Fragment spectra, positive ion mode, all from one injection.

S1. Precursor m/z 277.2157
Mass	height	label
67.054	218	C5H7+
69.070	119	C5H9+
79.054	136	C6H7+
81.070	288	C6H9+
93.070	332	C7H9+
95.085	209	C7H11+
105.070	104	C8H9+
107.085	214	C8H11+
109.101	124	C8H13+
119.085	124	C9H11+
121.101	266	C9H13+
123.117	170	C9H15+
133.101	173	C10H13+
135.117	190	C10H15+
140.034	330
147.117	234	C11H15+
149.132	145	C11H17+
154.049	139
161.132	106	C12H17+
163.148	99	C12H19+
171.117	128
189.127	87	C13H17O+ loss of C5H12O
207.138	160	C13H19O2+ loss of C5H10
217.195	220	C16H25+ loss of C2H4O2
231.065	95
241.195	125	C18H25+ loss of 2 H2O
259.205	145	C18H27O+ loss of H2O
277.216	999	precursor
Call: The ion is C18H29O2+. Likely class: Fatty Acyls. Estimated probability 1.00. Retention 368 s.

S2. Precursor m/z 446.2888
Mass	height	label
73.065	63	C4H9O+
91.054	105	C7H7+
95.085	42	C7H11+
98.096	55	C6H12N+
105.070	256	C8H9+
119.085	190	C9H11+
126.091	106	C7H12NO+
137.060	43	C8H9O2+
138.018	72	C6H4NO3+
161.132	999	C12H17+
162.135	66
168.102	588	C9H14NO2+
170.117	35
180.102	50	C10H14NO2+
189.127	171	C13H17O+
194.081	148	C10H12NO3+
194.117	40	C11H16NO2+
196.096	91	C10H14NO3+
212.091	305	C10H14NO4+
214.107	136	C10H16NO4+
233.190	39
261.184	330	C17H25O2+
262.188	35
356.221	49	C22H30NO3+ loss of C4H10O2
392.259	46	C26H34NO2+ loss of 3 H2O
410.268	142	C26H36NO3+ loss of 2 H2O
428.278	420	C26H38NO4+ loss of H2O
429.285	67
Call: The ion is C26H40NO5+. Estimated probability 0.98. Retention 386 s.

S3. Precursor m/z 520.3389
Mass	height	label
60.081	55	C3H10N+
71.073	10
81.070	12
86.096	180	C5H12N+
104.107	711	C5H14NO+
105.110	17
125.000	67	C2H6O4P+
177.088	19
184.073	999	C5H15NO4P+
185.076	26
258.110	12
306.278	13
337.273	16
383.181	15
502.328	42	C26H49NO6P+ loss of H2O
520.339	132	precursor
Call: LPC 18:2, C26H50NO7P, [M+H]+; lysophosphatidylcholine by its class-specific fragments. Retention 379 s.

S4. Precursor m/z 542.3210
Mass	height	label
55.055	32
57.034	23
67.054	62	C5H7+
69.070	72	C5H9+
71.073	25
79.054	14
81.070	94	C6H9+
83.085	55	C6H11+
86.096	344	C5H12N+
93.070	28
95.085	87	C7H11+
97.101	35
104.107	36
107.085	20
109.101	62	C8H13+
121.101	17
123.116	23
133.101	21
146.981	999	C2H5NaO4P+
147.117	14
188.008	37
337.273	307	C21H37O3+
338.277	37
359.256	46	C21H36NaO3+
483.247	367	C23H41NaO7P+ loss of C3H9N
484.250	55
506.140	20
542.321	229	precursor
Call: Likely formula C26H50NO7P ([M+Na]+, ion C26H50NNaO7P+). Likely class: Glycerophospholipids. Estimated probability 0.97. Retention 369 s.

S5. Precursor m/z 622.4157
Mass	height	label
58.065	103	C3H8N+
70.065	52	C4H8N+
72.081	333	C4H10N+
100.075	185	C5H10NO+
100.112	186	C6H14N+
114.055	154	C5H8NO2+
128.070	483	C6H10NO2+
157.097	90	C7H13N2O2+
166.122	65	C10H16NO+
171.112	378	C8H15N2O2+
184.133	60	C10H18NO2+
186.112	65	C9H16NO3+
189.123	145	C8H17N2O3+
194.117	999	C11H16NO2+
208.133	276	C12H18NO2+
212.128	131	C11H18NO3+
224.164	71	C13H22NO2+
227.175	84	C12H23N2O2+
255.170	75	C13H23N2O3+
283.165	84	C14H23N2O4+
285.180	134	C14H25N2O4+
354.237	143	C18H32N3O4+
368.253	178	C19H34N3O4+
467.322	851	C24H43N4O5+
468.324	101
495.316	664	C25H43N4O6+
496.320	83
622.415	390	precursor
Call: Likely formula C32H55N5O7 ([M+H]+, ion C32H56N5O7+). Likely class: Peptidomimetics. Estimated probability 1.00. Retention 362 s.

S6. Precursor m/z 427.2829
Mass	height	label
81.071	93	C6H9+
93.070	67	C7H9+
95.085	151	C7H11+
107.085	111	C8H11+
109.101	97	C8H13+
119.085	82	C9H11+
121.101	82	C9H13+
133.101	67	C10H13+
135.117	111	C10H15+
147.116	61	C11H15+
149.132	88	C11H17+
157.101	65	C12H13+
161.132	126	C12H17+
163.148	88	C12H19+
185.132	94	C14H17+
201.163	78
213.127	246
214.108	86
231.137	76
321.257	117	C24H33+
339.267	63
349.252	800	C25H33O+ loss of C2H6O3
350.255	144
367.262	999	C25H35O2+ loss of C2H4O2
368.266	187
385.273	105
409.272	69	C27H37O3+ loss of H2O
427.285	205	precursor
Call: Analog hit: 1-Naphthalenepentanoic acid, decahydro-5-(methoxycarbonyl)-beta,5,8a-trimethyl-2-methylene- | C=C1CCC2C(C)(C(=O)OC)CCCC2(C)C1CCC(C)CC(=O)O | [M+H]+ | delta +76.0313 | +C6H4. So [M+H]+ of C27H38O4. Treat the relationship as a lead only. Retention 384 s.

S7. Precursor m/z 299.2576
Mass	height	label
55.054	260	C4H7+
57.070	903	C4H9+
67.054	424	C5H7+
69.033	270	C4H5O+
69.070	823	C5H9+
71.085	897	C5H11+
81.070	967	C6H9+
83.085	879	C6H11+
85.101	331	C6H13+
93.070	221	C7H9+
95.085	999	C7H11+
97.101	811	C7H13+
107.085	400	C8H11+
109.101	628	C8H13+
111.117	451	C8H15+
119.085	235	C9H11+
121.101	287	C9H13+
123.117	357	C9H15+
133.101	263	C10H13+
135.080	373	C9H11O+
135.116	186	C10H15+
141.127	328	C9H17O+
147.117	261	C11H15+
155.143	369	C10H19O+
245.226	430	C18H29+ loss of 3 H2O
259.060	375
263.236	340	C18H31O+ loss of 2 H2O
299.258	282	precursor
Call: The ion is C18H35O3+. Likely class: Fatty Acyls. Estimated probability 1.00. Retention 364 s.

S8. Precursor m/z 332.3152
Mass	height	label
56.050	61	C3H6N+
57.070	79	C4H9+
58.065	52	C3H8N+
69.070	26	C5H9+
71.085	55	C5H11+
74.060	88	C3H8NO+
81.070	47	C6H9+
85.101	35	C6H13+
88.075	60	C4H10NO+
95.085	44	C7H11+
107.085	22	C8H11+
109.101	33	C8H13+
118.086	36	C5H12NO2+
122.081	77	C4H12NO3+
135.116	25	C10H15+
152.034	36
163.148	63	C12H19+
170.044	24
182.045	27
188.055	63
284.294	326	C18H38NO+ loss of CH4O2
285.297	34
291.064	27
304.191	51
313.273	28
314.174	24
314.305	25	C19H40NO2+ loss of H2O
332.315	999	precursor
Call: Ion formula probably C19H42NO3+. Estimated probability 0.70. Retention 380 s.

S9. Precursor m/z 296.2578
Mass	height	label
57.070	779	C4H9+
67.054	636	C5H7+
69.070	404	C5H9+
71.085	489	C5H11+
79.054	232	C6H7+
81.070	959	C6H9+
83.085	344	C6H11+
93.070	396	C7H9+
95.085	892	C7H11+
97.101	229	C7H13+
99.080	341	C6H11O+
100.076	204	C5H10NO+
107.085	374	C8H11+
109.101	696	C8H13+
119.085	215	C9H11+
121.101	424	C9H13+
123.117	333	C9H15+
127.111	502	C8H15O+
133.101	186	C10H13+
135.117	365	C10H15+
147.117	303	C11H15+
149.132	224	C11H17+
153.127	189	C10H17O+
169.122	244	C10H17O2+
261.221	322	C18H29O+ loss of H2O + NH3
277.215	444
279.231	999	C18H31O2+ loss of NH3
296.258	225	precursor
Call: The ion is C18H34NO2+. Estimated probability 1.00. Retention 386 s.

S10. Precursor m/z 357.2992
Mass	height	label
55.054	246	C4H7+
57.070	358	C4H9+
67.054	428	C5H7+
69.070	638	C5H9+
71.085	248	C5H11+
81.070	707	C6H9+
83.085	710	C6H11+
85.101	161	C6H13+
93.070	297	C7H9+
95.085	871	C7H11+
97.065	253	C6H9O+
97.101	586	C7H13+
107.085	334	C8H11+
109.101	562	C8H13+
111.080	166	C7H11O+
111.117	209	C8H15+
121.101	999	C9H13+
123.117	211	C9H15+
135.117	834	C10H15+
149.132	396	C11H17+
163.148	257	C12H19+
170.117	217
191.106	407
214.107	542
247.242	835	C18H31+
265.252	862	C18H33O+ loss of C3H8O3
339.288	767	C21H39O3+ loss of H2O
340.226	373
Call: The ion is C21H41O4+. Likely class: Glycerolipids. Estimated probability 1.00. Retention 384 s.

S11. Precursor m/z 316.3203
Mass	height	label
57.070	92	C4H9+
70.065	39
71.085	72	C5H11+
85.101	45	C6H13+
88.076	120
102.091	11
106.086	304
107.090	6
149.059	24
150.063	27
298.309	6
316.320	999	precursor
Call: The ion is C19H42NO2+. Estimated probability 1.00. Retention 362 s.

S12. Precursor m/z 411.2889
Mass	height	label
67.054	150	C5H7+
81.070	58	C6H9+
85.065	684	C5H9O+
95.049	62	C6H7O+
95.085	70	C7H11+
113.060	395	C6H9O2+
119.085	83	C9H11+
121.101	61	C9H13+
123.080	60	C8H11O+
143.085	57	C11H11+
145.101	117	C11H13+
147.116	67	C11H15+
159.116	117	C12H15+
170.117	71
182.117	277
196.097	60
199.148	92	C15H19+
213.163	65	C16H21+
214.107	476
225.163	76	C17H21+
251.179	173	C19H23+
269.190	999	C19H25O+
270.193	107
297.220	118	C21H29O+
299.236	98	C21H31O+
393.277	138	C27H37O2+ loss of H2O
394.274	113
411.287	282	precursor
Call: The ion is C27H39O3+. Likely class: Steroids and steroid derivatives. Estimated probability 1.00. Retention 368 s.

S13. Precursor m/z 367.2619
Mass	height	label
81.070	65	C6H9+
93.070	50	C7H9+
95.085	108	C7H11+
107.085	81	C8H11+
109.101	65	C8H13+
119.085	60	C9H11+
121.101	49	C9H13+
133.101	47	C10H13+
135.117	94	C10H15+
145.101	33	C11H13+
147.116	45	C11H15+
149.132	57	C11H17+
157.101	41	C12H13+
159.116	45	C12H15+
161.132	41	C12H17+
163.148	63	C12H19+
171.116	32	C13H15+
173.132	35	C13H17+
185.132	73	C14H17+
201.163	44	C15H21+
213.127	213	C15H17O+
215.179	38	C16H23+
231.137	69	C15H19O2+
321.257	57	C24H33+ loss of CH2O2
339.267	57	C24H35O+ loss of CO
349.251	384	C25H33O+ loss of H2O
350.255	64
367.262	999	precursor
Call: The ion is C25H35O2+. Likely class: Prenol lipids. Estimated probability 1.00. Retention 376 s.

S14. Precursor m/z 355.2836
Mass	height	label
55.054	169	C4H7+
57.070	175	C4H9+
67.054	533	C5H7+
69.070	369	C5H9+
79.054	127	C6H7+
81.070	999	C6H9+
83.085	393	C6H11+
93.070	243	C7H9+
95.085	968	C7H11+
97.101	308	C7H13+
107.085	244	C8H11+
109.101	662	C8H13+
119.085	182	C9H11+
121.101	406	C9H13+
123.117	420	C9H15+
133.101	274	C10H13+
135.117	282	C10H15+
137.132	193	C10H17+
147.117	231	C11H15+
149.132	266	C11H17+
151.148	141	C11H19+
161.132	267	C12H17+
163.148	271	C12H19+
165.164	149	C12H21+
175.148	216	C13H19+
245.226	756	C18H29+
263.237	890	C18H31O+ loss of C3H8O3
337.273	565	C21H37O3+ loss of H2O
Call: The ion is C21H39O4+. Estimated probability 1.00. Retention 362 s.

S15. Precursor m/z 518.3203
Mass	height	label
57.070	24	C4H9+
67.054	14
71.073	13
71.085	16	C5H11+
86.096	155	C5H12N+
95.086	22	C7H11+
104.107	999	C5H14NO+
105.110	20
109.101	25
121.101	14
146.981	220	C2H5NaO4P+
147.116	12
157.101	22
159.117	12
163.039	28
177.088	21
207.098	20
253.195	53
254.198	12
271.205	62
272.209	20
313.273	137	C19H37O3+
314.276	13
395.295	21
415.220	17	C19H37NaO6P+
459.247	564	C21H41NaO7P+ loss of C3H9N
460.250	65
518.320	131	precursor
Call: [M+Na]+ of LPC 16:0, C24H50NO7P; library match, given at the level the spectrum supports. Class: lysophosphatidylcholine. Retention 387 s.

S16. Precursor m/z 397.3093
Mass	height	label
69.070	240	C5H9+
81.070	110	C6H9+
95.085	67	C7H11+
97.065	67	C6H9O+
105.070	67	C8H9+
107.085	59	C8H11+
109.101	132	C8H13+
119.085	91	C9H11+
121.101	76	C9H13+
125.096	66	C8H13O+
133.101	79	C10H13+
135.117	76	C10H15+
143.085	78	C11H11+
145.101	83	C11H13+
147.117	202	C11H15+
149.132	62	C11H17+
157.101	145	C12H13+
159.116	132	C12H15+
161.132	131	C12H17+
171.116	83	C13H15+
173.132	56	C13H17+
181.122	59	C11H17O2+
215.179	176	C16H23+
253.195	999	C19H25+
254.198	132
283.241	110	C21H31+
379.299	119	C27H39O+ loss of H2O
397.309	417	precursor
Call: The ion is C27H41O2+. Estimated probability 1.00. Retention 368 s.

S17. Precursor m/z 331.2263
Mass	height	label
67.054	181	C5H7+
69.070	215	C5H9+
81.070	337	C6H9+
93.070	201	C7H9+
95.049	494	C6H7O+
95.085	394	C7H11+
105.070	155	C8H9+
107.085	374	C8H11+
109.101	999	C8H13+
121.101	340	C9H13+
123.044	412	C7H7O2+
133.101	218	C10H13+
135.117	452	C10H15+
141.054	477	C7H9O3+
147.117	203	C11H15+
149.059	599	C9H9O2+
149.132	200	C11H17+
152.034	178
163.148	399	C12H19+
188.055	361
189.163	302	C14H21+
191.179	470	C14H23+
221.117	159	C13H17O3+
291.063	174
295.204	503
304.191	280
313.215	659	C21H29O2+ loss of H2O
331.226	879	precursor
Call: The ion is C21H31O3+. Likely class: Prenol lipids. Estimated probability 1.00. Retention 369 s.

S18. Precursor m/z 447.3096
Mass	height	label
67.054	144	C5H7+
85.065	669	C5H9O+
95.049	131	C6H7O+
95.085	65	C7H11+
113.059	675	C6H9O2+
119.085	66	C9H11+
121.101	68	C9H13+
123.080	73	C8H11O+
131.070	65	C6H11O3+
145.101	85	C11H13+
159.116	75	C12H15+
199.148	74	C15H19+
251.179	171
267.174	141
269.190	999	C19H25O+
270.193	127
281.226	153	C21H29+
283.205	77	C20H27O+
287.200	121	C19H27O2+
299.236	166	C21H31O+
353.246	86	C24H33O2+ loss of C3H10O3
371.257	115	C24H35O3+ loss of C3H8O2
392.065	125
393.278	168	C27H37O2+ loss of 3 H2O
411.289	293	C27H39O3+ loss of 2 H2O
429.299	572	C27H41O4+ loss of H2O
430.303	97
447.310	470	precursor
Call: The ion is C27H43O5+. Likely class: Steroids and steroid derivatives. Estimated probability 1.00. Retention 367 s.

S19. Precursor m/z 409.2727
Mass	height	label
81.070	19
93.070	16
95.085	34
107.085	32
109.101	20
119.085	16
121.101	18
133.101	16
135.116	38
147.080	25
149.132	16
157.101	25
163.148	17
171.116	26
185.132	91	C14H17+
211.147	25
213.127	110	C15H17O+
225.163	16
255.174	38
293.226	17
307.205	28
321.257	270	C24H33+ loss of C3H4O3
322.260	44
331.240	18
349.251	999	C25H33O+ loss of C2H4O2
350.255	179
367.262	30
409.272	144	precursor
Call: The ion is C27H37O3+. Estimated probability 0.96. Retention 375 s.

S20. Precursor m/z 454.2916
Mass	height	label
55.055	18
57.034	47	C3H5O+
57.070	177	C4H9+
67.054	56	C5H7+
69.070	44	C5H9+
71.085	153	C5H11+
81.070	93	C6H9+
83.085	61	C6H11+
85.064	10
85.101	99	C6H13+
89.059	11
95.085	115	C7H11+
97.101	36
103.075	13
109.101	73	C8H13+
111.117	12
123.117	39
137.133	17
175.123	165
176.126	19
239.237	26
257.247	36
266.111	148
282.278	49	C18H36NO+
313.273	999	C19H37O3+
314.276	137
413.268	10
Call: LPE 16:0, C21H44NO7P, [M+H]+; lysophosphatidylethanolamine by its class-specific fragments. Retention 378 s.

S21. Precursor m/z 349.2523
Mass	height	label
81.070	32	C6H9+
93.070	21	C7H9+
95.085	49	C7H11+
107.085	36	C8H11+
109.101	37	C8H13+
119.085	22	C9H11+
121.101	23	C9H13+
135.116	36	C10H15+
149.132	20	C11H17+
157.101	29	C12H13+
159.116	18	C12H15+
163.148	29	C12H19+
171.116	24	C13H15+
173.132	18	C13H17+
185.132	89	C14H17+
189.163	29	C14H21+
199.111	19	C14H15O+
199.148	20	C15H19+
211.148	22	C16H19+
213.127	154	C15H17O+
214.130	17
239.143	18	C17H19O+
253.158	24	C18H21O+ loss of C7H12
255.174	25	C18H23O+ loss of C7H10
307.205	24	C22H27O+ loss of C3H6
321.256	149	C24H33+ loss of CO
322.260	23
349.252	999	precursor
Call: The ion is C25H33O+. Estimated probability 0.93. Retention 376 s.

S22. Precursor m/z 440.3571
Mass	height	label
57.034	23
57.070	114	C4H9+
59.049	999	C3H7O+
60.053	21
81.070	15
95.085	10
97.101	12
100.076	11
101.096	19
115.111	194	C7H15O+
117.091	95	C6H13O2+
156.138	13
173.153	214	C10H21O2+
174.156	14
175.132	24
177.088	14
196.097	11
201.163	29
231.195	16
400.246	16
423.332	33
Call: Likely formula C22H46O7 ([M+NH4]+, ion C22H50NO7+). Likely class: Organooxygen compounds. Estimated probability 0.95. Retention 372 s.
Possible structures for C22H46O7 [M+NH4]+ (probability): CCCCOCC(C)OCC(C)OCC(C)OCC(C)OCC(C)OCC(C)O (0.29); CCCCOC(C)COC(C)COC(C)COC(C)COC(C)COC(C)CO (0.18); CC(C)COC(C)COC(C)COC(C)COC(C)COC(C)COC(C)CO (0.04); something else (0.49)

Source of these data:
MS platform: Q Exactive
Sample: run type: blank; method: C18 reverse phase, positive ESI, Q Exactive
Title: Chemical and Genetic Fungal Diversity
Tags: LCMS, ALTERNARIA
Repository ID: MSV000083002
